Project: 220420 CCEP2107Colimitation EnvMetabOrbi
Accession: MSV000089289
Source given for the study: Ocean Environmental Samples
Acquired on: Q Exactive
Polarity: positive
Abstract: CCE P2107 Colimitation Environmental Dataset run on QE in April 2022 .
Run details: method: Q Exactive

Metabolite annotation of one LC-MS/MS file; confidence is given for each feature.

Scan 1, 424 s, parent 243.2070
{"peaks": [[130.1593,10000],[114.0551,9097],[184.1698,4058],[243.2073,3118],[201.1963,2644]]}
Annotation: C13H27N2O2+; most likely C13H26N2O2 as [M+H]+. No structure assigned.
Possible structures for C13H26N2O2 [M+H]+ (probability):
  CCCCCCCCNC(=O)CCNC(C)=O (in silico) 0.10
  none of these 0.90
Assigned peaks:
  243.2073 precursor
  201.1963 C11H25N2O+ (C2H2O lost)
  184.1698 C11H22NO+ (C2H5NO lost)
  130.1593 C8H20N+
  114.0551 C5H8NO2+

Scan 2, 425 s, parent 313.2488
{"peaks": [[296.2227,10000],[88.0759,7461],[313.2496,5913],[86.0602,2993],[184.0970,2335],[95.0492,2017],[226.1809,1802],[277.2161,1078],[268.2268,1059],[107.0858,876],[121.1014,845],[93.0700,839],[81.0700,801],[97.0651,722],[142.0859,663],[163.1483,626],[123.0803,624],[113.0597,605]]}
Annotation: C17H33N2O3+; most likely C17H32N2O3 as [M+H]+. No structure assigned.
Assigned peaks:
  313.2496 precursor
  296.2227 C17H30NO3+ (NH3 lost)
  268.2268 C16H30NO2+ (CH3NO lost)
  226.1809 C13H24NO2+ (C4H9NO lost)
  184.0970 C9H14NO3+
  163.1483 C12H19+
  142.0859 C7H12NO2+
  123.0803 C8H11O+
  121.1014 C9H13+
  113.0597 C6H9O2+
  107.0858 C8H11+
  97.0651 C6H9O+
  95.0492 C6H7O+
  93.0700 C7H9+
  88.0759 C4H10NO+
  86.0602 C4H8NO+
  81.0700 C6H9+

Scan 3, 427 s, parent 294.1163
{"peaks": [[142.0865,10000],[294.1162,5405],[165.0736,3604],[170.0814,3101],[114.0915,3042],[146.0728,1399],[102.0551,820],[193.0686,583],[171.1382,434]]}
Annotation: C15H20NO3S+; most likely C15H19NO3S as [M+H]+. No structure assigned.
Assigned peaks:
  294.1162 precursor
  193.0686 C11H13OS+
  170.0814 C8H12NO3+
  165.0736 C10H13S+
  146.0728 C10H10O+•
  142.0865 C7H12NO2+
  114.0915 C6H12NO+
  102.0551 C4H8NO2+

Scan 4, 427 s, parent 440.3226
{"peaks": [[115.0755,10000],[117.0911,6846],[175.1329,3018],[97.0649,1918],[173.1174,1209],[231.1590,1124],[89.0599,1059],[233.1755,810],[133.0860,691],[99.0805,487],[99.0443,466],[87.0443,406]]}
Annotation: C21H46NO8+; most likely C21H42O8 as [M+NH4]+. No structure assigned. Likely class: Organooxygen compounds.
Possible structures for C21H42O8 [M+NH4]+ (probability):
  CC(O)COC(C)COC(C)COC(C)COC(C)COC(C)COCC1CO1 (in silico) 0.13
  none of these 0.87
Assigned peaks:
  233.1755 C12H25O4+
  231.1590 C12H23O4+
  175.1329 C9H19O3+
  173.1174 C9H17O3+
  117.0911 C6H13O2+
  115.0755 C6H11O2+
  99.0805 C6H11O+
  99.0443 C5H7O2+
  97.0649 C6H9O+
  89.0599 C4H9O2+
  87.0443 C4H7O2+

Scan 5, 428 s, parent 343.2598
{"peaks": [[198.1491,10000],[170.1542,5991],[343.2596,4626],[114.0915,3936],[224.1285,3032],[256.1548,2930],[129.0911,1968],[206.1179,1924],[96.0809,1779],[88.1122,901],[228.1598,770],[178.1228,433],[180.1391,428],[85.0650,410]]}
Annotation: C18H35N2O4+; most likely C18H34N2O4 as [M+H]+. No structure assigned.
Possible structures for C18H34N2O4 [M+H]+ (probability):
  CCCCCNC(=O)CCCCC(=O)NCCCCCC(=O)OC (in silico) 0.18
  none of these 0.82
Assigned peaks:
  343.2596 precursor
  256.1548 C13H22NO4+ (C5H13N lost)
  228.1598 C12H22NO3+
  198.1491 C11H20NO2+
  180.1391 C11H18NO+
  178.1228 C11H16NO+
  170.1542 C10H20NO+
  129.0911 C7H13O2+
  114.0915 C6H12NO+
  96.0809 C6H10N+
  88.1122 C5H14N+
  85.0650 C5H9O+

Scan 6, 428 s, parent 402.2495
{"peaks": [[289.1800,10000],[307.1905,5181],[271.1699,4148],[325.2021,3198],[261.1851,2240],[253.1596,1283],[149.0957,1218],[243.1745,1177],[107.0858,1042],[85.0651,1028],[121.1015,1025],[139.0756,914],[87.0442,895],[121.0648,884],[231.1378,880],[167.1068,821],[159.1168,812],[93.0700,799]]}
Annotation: C20H36NO7+; most likely C20H32O7 as [M+NH4]+. No structure assigned.
Assigned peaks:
  325.2021 C18H29O5+ (C2H7NO2 lost)
  307.1905 C18H27O4+ (C2H9NO3 lost)
  289.1800 C18H25O3+
  271.1699 C18H23O2+
  261.1851 C17H25O2+
  253.1596 C18H21O+
  243.1745 C17H23O+
  167.1068 C10H15O2+
  159.1168 C12H15+
  149.0957 C10H13O+
  139.0756 C8H11O2+
  121.1015 C9H13+
  121.0648 C8H9O+
  107.0858 C8H11+
  93.0700 C7H9+
  87.0442 C4H7O2+
  85.0651 C5H9O+

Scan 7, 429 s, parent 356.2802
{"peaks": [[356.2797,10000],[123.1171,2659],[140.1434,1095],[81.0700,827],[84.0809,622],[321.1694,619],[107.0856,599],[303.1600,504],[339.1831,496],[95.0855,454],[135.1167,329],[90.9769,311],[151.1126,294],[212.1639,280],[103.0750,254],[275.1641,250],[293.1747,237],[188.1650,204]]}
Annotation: C20H38NO4+; most likely C20H37NO4 as [M+H]+. No structure assigned. Likely class: Fatty Acyls.
Assigned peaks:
  356.2797 precursor
  212.1639 C12H22NO2+
  188.1650 C10H22NO2+
  151.1126 C10H15O+
  140.1434 C9H18N+
  135.1167 C10H15+
  123.1171 C9H15+
  107.0856 C8H11+
  103.0750 C5H11O2+
  95.0855 C7H11+
  84.0809 C5H10N+
  81.0700 C6H9+

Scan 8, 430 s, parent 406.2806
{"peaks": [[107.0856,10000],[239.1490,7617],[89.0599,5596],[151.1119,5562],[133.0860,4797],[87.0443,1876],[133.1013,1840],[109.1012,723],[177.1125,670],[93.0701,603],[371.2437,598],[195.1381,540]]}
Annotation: C20H40NO7+; most likely C20H36O7 as [M+NH4]+. No structure assigned.
Assigned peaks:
  371.2437 C20H35O6+ (H2O + NH3 lost)
  239.1490 C10H23O6+
  195.1381 C12H19O2+
  177.1125 C8H17O4+
  151.1119 C10H15O+
  109.1012 C8H13+
  107.0856 C8H11+
  93.0701 C7H9+
  89.0599 C4H9O2+
  87.0443 C4H7O2+
